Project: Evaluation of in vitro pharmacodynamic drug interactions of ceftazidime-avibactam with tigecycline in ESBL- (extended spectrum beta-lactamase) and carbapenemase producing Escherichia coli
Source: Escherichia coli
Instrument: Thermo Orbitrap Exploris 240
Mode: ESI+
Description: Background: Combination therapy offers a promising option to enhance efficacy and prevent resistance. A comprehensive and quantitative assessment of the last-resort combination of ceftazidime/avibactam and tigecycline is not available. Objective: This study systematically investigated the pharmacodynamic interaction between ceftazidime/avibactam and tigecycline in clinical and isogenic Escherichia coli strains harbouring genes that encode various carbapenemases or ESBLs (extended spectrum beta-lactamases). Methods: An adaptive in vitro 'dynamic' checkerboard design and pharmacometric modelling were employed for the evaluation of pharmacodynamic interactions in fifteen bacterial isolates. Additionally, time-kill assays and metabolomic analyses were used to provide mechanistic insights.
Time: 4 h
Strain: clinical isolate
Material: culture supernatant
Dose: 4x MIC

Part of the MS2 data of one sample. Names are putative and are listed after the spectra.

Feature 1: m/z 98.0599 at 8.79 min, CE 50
42.9431   21
46.9826   16
70.0652   100 <C4H8N+>
98.0599   25 <C5H8NO+ (precursor)>
Feature 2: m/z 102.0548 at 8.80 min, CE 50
42.0658   5
56.0494   100 <C3H6N+>
57.0339   6 <C3H5O+>
60.0808   10
69.9743   6
102.0553   9 <C4H8NO2+ (precursor)>
Feature 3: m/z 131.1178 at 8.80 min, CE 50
58.0287   36 <C2H4NO+>
69.0697   65 <C5H9+>
72.0809   19 <C4H10N+>
85.0478   16
85.0840   15
86.0601   15 <C4H8NO+>
86.0963   100 <C5H12N+>
103.0544   22
114.0915   35 <C6H12NO+>
131.1181   21 <C6H15N2O+ (precursor)>
Feature 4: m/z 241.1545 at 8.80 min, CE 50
70.0653   57 <C4H8N+>
72.0807   100 <C4H10N+>
82.0648   27 <C5H8N+>
84.8947   22
86.0964   59 <C5H12N+>
111.1306   22
144.1507   22
241.1556   31 <C12H21N2O3+ (precursor)>
Feature 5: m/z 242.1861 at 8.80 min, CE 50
52.0176   21 <C3H2N+>
55.9944   23
72.0806   22 <C4H10N+>
84.0808   74 <C5H10N+>
85.0394   28 <C3H5N2O+>
86.0966   55 <C5H12N+>
113.1074   43 <C6H13N2+>
141.1032   41
196.0611   53
225.1603   100 <C12H21N2O2+>
Feature 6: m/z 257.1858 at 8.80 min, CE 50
70.0653   36 <C4H8N+>
84.0806   50 <C5H10N+>
94.8616   11
98.0600   59 <C5H8NO+>
98.0965   100 <C6H12N+>
126.0548   11 <C6H8NO2+>
148.8100   8
Feature 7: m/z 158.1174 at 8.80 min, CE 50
44.0494   18 <C2H6N+>
49.0093   14
112.1119   100 <C7H14N+>
128.1403   13
153.0001   14
158.1174   50 <C8H16NO2+ (precursor)>
Feature 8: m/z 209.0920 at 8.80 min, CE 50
68.9687   23
70.0650   100 <C4H8N+>
84.0443   74 <C4H6NO+>
181.0964   39 <C9H13N2O2+>

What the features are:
1 (98.0599): The ion is C5H8NO+. Estimated probability 1.00.
2 (102.0548): The ion is C4H8NO2+. May be an in-source fragment.
3 (131.1178): Likely formula C6H14N2O ([M+H]+, ion C6H15N2O+). Class: Carboxylic acids and derivatives. Estimated probability 0.96.
Chance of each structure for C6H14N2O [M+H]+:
  N-(5-aminopentyl)formamide, NCCCCCNC=O, p=45%
  none of these, p=55%
4 (241.1545): The ion is C12H21N2O3+. Class: Carboxylic acids and derivatives.
5 (242.1861): Likely formula C12H23N3O2 ([M+H]+, ion C12H24N3O2+).
Chance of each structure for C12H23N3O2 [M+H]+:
  3-(4-aminobutyl)-6-(2-methylpropyl)piperazine-2,5-dione, CC(C)CC1NC(=O)C(CCCCN)NC1=O, p=34%
  3-(4-aminobutyl)-6-[(2S)-butan-2-yl]piperazine-2,5-dione, CCC(C)C1NC(=O)C(CCCCN)NC1=O (in silico), p=5%
  none of these, p=61%
6 (257.1858): The ion is C13H25N2O3+. Estimated probability 0.97.
7 (158.1174): The ion is C8H16NO2+. Class: Carboxylic acids and derivatives.
8 (209.0920): The ion is C10H13N2O3+.
